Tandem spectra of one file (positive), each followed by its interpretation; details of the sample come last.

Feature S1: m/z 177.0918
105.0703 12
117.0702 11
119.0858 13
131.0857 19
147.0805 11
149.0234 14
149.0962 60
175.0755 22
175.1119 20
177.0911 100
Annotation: The ion is C11H13O2+. Estimated probability 0.99. Observed at 5.3 min.
Annotated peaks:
- 105.0703: C8H9+
- 117.0702: C9H9+
- 119.0858: C9H11+
- 131.0857: C10H11+
- 147.0805: C10H11O+
- 149.0962: C10H13O+
- 177.0911: precursor

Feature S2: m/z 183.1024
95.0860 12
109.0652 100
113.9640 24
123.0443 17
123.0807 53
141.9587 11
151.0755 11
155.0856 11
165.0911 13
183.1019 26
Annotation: The ion is C10H15O3+. Estimated probability 1.00. Observed at 5.3 min.
Annotated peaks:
- 95.0860: C7H11+
- 109.0652: C7H9O+
- 123.0443: C7H7O2+
- 123.0807: C8H11O+
- 151.0755: C9H11O2+
- 165.0911: C10H13O2+
- 183.1019: precursor

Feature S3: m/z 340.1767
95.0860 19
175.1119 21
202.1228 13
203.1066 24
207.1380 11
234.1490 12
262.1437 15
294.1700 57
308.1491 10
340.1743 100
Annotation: Ion C17H26NO6+, likely [M+H]+ of C17H25NO6; structure open. Likely class: Carboxylic acids and derivatives. Estimated probability 0.98. Observed at 5.3 min.
Annotated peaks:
- 95.0860: C7H11+
- 175.1119: C12H15O+
- 202.1228: C13H16NO+
- 203.1066: C13H15O2+
- 207.1380: C13H19O2+
- 234.1490: C14H20NO2+
- 262.1437: C15H20NO3+
- 294.1700: C16H24NO4+
- 308.1491: C16H22NO5+
- 340.1743: precursor

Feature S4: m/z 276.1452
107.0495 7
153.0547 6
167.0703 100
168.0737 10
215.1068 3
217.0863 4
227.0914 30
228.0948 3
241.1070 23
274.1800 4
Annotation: Ion C12H22NO6+, likely [M+NH4]+ of C12H18O6; structure open. Estimated probability 0.99. Observed at 5.3 min.
Annotated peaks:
- 107.0495: C7H7O+
- 167.0703: C9H11O3+
- 227.0914: C11H15O5+
- 241.1070: C12H17O5+

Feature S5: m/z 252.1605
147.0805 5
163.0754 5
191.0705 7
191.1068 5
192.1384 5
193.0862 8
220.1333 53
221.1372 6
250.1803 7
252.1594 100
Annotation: The ion is C14H22NO3+. Estimated probability 0.96. Observed at 5.3 min.
Annotated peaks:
- 147.0805: C10H11O+
- 163.0754: C10H11O2+
- 191.1068: C12H15O2+
- 192.1384: C12H18NO+
- 193.0862: C11H13O3+
- 220.1333: C13H18NO2+
- 252.1594: precursor

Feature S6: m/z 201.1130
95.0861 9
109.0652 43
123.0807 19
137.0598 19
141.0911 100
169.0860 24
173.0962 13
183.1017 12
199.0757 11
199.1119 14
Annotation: Ion C10H17O4+, likely [M+H]+ of C10H16O4; structure open. Estimated probability 0.96. Observed at 5.3 min.
Annotated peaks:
- 95.0861: C7H11+
- 109.0652: C7H9O+
- 123.0807: C8H11O+
- 137.0598: C8H9O2+
- 141.0911: C8H13O2+
- 169.0860: C9H13O3+
- 183.1017: C10H15O3+

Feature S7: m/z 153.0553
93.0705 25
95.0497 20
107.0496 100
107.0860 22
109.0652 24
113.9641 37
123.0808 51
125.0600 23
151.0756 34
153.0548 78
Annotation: The ion is C8H9O3+. Estimated probability 1.00. Observed at 5.4 min.
Annotated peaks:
- 95.0497: C6H7O+
- 107.0496: C7H7O+
- 109.0652: C7H9O+
- 125.0600: C7H9O2+
- 153.0548: precursor

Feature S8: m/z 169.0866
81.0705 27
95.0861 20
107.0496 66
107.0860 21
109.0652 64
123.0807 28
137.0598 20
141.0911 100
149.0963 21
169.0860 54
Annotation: The ion is C9H13O3+. Estimated probability 1.00. Co-elutes with S6, which gives this ion as a fragment: possibly formed in the source. Observed at 5.4 min.
Annotated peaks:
- 81.0705: C6H9+
- 95.0861: C7H11+
- 107.0496: C7H7O+
- 107.0860: C8H11+
- 109.0652: C7H9O+
- 123.0807: C8H11O+
- 137.0598: C8H9O2+
- 141.0911: C8H13O2+
- 169.0860: precursor

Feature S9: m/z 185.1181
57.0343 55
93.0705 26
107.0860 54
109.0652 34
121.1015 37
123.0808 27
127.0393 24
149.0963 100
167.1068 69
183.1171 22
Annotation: Ion C10H17O3+, likely [M+H]+ of C10H16O3; structure open. Estimated probability 0.78. Observed at 5.4 min.
Annotated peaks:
- 57.0343: C3H5O+
- 93.0705: C7H9+
- 107.0860: C8H11+
- 109.0652: C7H9O+
- 121.1015: C9H13+
- 123.0808: C8H11O+
- 127.0393: C6H7O3+
- 149.0963: C10H13O+
- 167.1068: C10H15O2+

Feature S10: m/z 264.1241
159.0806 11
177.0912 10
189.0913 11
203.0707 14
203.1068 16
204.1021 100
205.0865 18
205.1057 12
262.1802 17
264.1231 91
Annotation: The ion is C14H18NO4+. Estimated probability 1.00. Observed at 5.4 min.
Annotated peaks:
- 159.0806: C11H11O+
- 177.0912: C11H13O2+
- 189.0913: C12H13O2+
- 203.0707: C12H11O3+
- 203.1068: C13H15O2+
- 204.1021: C12H14NO2+
- 205.0865: C12H13O3+
- 264.1231: precursor

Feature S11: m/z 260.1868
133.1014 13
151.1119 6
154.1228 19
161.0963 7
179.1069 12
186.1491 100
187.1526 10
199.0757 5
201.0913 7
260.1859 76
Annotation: The ion is C13H26NO4+. Estimated probability 0.99. Observed at 5.4 min.
Annotated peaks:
- 133.1014: C10H13+
- 151.1119: C10H15O+
- 154.1228: C9H16NO+
- 161.0963: C11H13O+
- 179.1069: C11H15O2+
- 186.1491: C10H20NO2+
- 260.1859: precursor

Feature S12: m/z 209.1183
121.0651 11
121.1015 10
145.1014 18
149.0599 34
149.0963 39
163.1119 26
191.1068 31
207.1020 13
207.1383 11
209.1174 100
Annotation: The ion is C12H17O3+. Estimated probability 0.99. Observed at 5.4 min.
Annotated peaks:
- 121.0651: C8H9O+
- 121.1015: C9H13+
- 145.1014: C11H13+
- 149.0599: C9H9O2+
- 149.0963: C10H13O+
- 163.1119: C11H15O+
- 191.1068: C12H15O2+
- 209.1174: precursor

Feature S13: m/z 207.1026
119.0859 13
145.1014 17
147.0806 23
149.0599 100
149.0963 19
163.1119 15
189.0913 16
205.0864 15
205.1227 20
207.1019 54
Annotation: The ion is C12H15O3+. Estimated probability 1.00. Observed at 5.4 min.
Annotated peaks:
- 119.0859: C9H11+
- 145.1014: C11H13+
- 147.0806: C10H11O+
- 149.0599: C9H9O2+
- 149.0963: C10H13O+
- 163.1119: C11H15O+
- 189.0913: C12H13O2+
- 207.1019: precursor

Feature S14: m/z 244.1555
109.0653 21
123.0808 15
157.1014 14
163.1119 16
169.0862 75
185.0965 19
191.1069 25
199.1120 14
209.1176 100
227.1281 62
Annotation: Ion C12H22NO4+, likely [M+NH4]+ of C12H18O4; structure open. Estimated probability 1.00. Observed at 5.4 min.
Annotated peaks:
- 109.0653: C7H9O+
- 123.0808: C8H11O+
- 163.1119: C11H15O+
- 169.0862: C9H13O3+
- 191.1069: C12H15O2+
- 209.1176: C12H17O3+
- 227.1281: C12H19O4+

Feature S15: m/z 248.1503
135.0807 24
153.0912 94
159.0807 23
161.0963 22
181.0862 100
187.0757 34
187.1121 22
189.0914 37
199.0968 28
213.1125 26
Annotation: Ion C11H22NO5+, likely [M+NH4]+ of C11H18O5; structure open. Estimated probability 1.00. Observed at 5.4 min.
Annotated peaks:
- 135.0807: C9H11O+
- 153.0912: C9H13O2+
- 159.0807: C11H11O+
- 181.0862: C10H13O3+
- 199.0968: C10H15O4+
- 213.1125: C11H17O4+

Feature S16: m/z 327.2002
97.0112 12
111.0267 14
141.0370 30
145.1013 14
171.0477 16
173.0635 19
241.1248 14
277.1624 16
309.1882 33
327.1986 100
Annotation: The ion is C18H31O3S+. Estimated probability 0.97. Observed at 5.5 min.
Annotated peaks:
- 97.0112: C5H5S+
- 111.0267: C6H7S+
- 141.0370: C7H9OS+
- 145.1013: C11H13+
- 171.0477: C8H11O2S+
- 173.0635: C8H13O2S+
- 277.1624: C17H25OS+
- 309.1882: C18H29O2S+
- 327.1986: precursor

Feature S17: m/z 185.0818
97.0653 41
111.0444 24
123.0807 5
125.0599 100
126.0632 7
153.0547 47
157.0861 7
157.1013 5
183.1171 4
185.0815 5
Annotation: The ion is C9H13O4+. Estimated probability 1.00. Observed at 5.5 min.
Annotated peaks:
- 97.0653: C6H9O+
- 111.0444: C6H7O2+
- 123.0807: C8H11O+
- 125.0599: C7H9O2+
- 153.0547: C8H9O3+
- 157.0861: C8H13O3+
- 185.0815: precursor

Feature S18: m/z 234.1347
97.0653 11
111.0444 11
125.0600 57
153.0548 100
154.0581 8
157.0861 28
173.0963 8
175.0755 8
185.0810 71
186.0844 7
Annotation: Ion C10H20NO5+, likely [M+NH4]+ of C10H16O5; structure open. Estimated probability 1.00. Observed at 5.5 min.
Annotated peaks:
- 97.0653: C6H9O+
- 111.0444: C6H7O2+
- 125.0600: C7H9O2+
- 153.0548: C8H9O3+
- 157.0861: C8H13O3+
- 185.0810: C9H13O4+

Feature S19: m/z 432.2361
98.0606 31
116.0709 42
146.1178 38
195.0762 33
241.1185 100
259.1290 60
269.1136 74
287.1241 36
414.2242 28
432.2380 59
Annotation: Ion C19H34N3O8+, likely [M+H]+ of C19H33N3O8; structure open. Estimated probability 0.95. Observed at 5.5 min.
Annotated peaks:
- 98.0606: C5H8NO+
- 116.0709: C5H10NO2+
- 146.1178: C7H16NO2+
- 195.0762: C9H11N2O3+
- 241.1185: C11H17N2O4+
- 259.1290: C11H19N2O5+
- 269.1136: C12H17N2O5+
- 287.1241: C12H19N2O6+
- 414.2242: C19H32N3O7+
- 432.2380: precursor

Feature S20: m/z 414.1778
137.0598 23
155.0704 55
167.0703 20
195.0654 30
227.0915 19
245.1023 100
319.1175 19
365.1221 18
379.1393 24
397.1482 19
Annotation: Ion formula probably C19H28NO9+. Estimated probability 0.55. Observed at 5.6 min.
Annotated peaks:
- 137.0598: C8H9O2+
- 155.0704: C8H11O3+
- 167.0703: C9H11O3+
- 195.0654: C10H11O4+
- 227.0915: C11H15O5+
- 245.1023: C11H17O6+
- 319.1175: C17H19O6+
- 365.1221: C18H21O8+
- 379.1393: C19H23O8+
- 397.1482: C19H25O9+

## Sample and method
Listed for the study as a whole: Synechococcus, environmental samples
Instrument: Q Exactive HF-X
Preparation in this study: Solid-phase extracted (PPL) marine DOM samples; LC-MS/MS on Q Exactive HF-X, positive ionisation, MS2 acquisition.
Method: positive mode, MS2, Q Exactive HF-X
Dataset: DOM Interlab-LCMS 2021 - lab 18
Keywords: DOM, Interlab LCMS
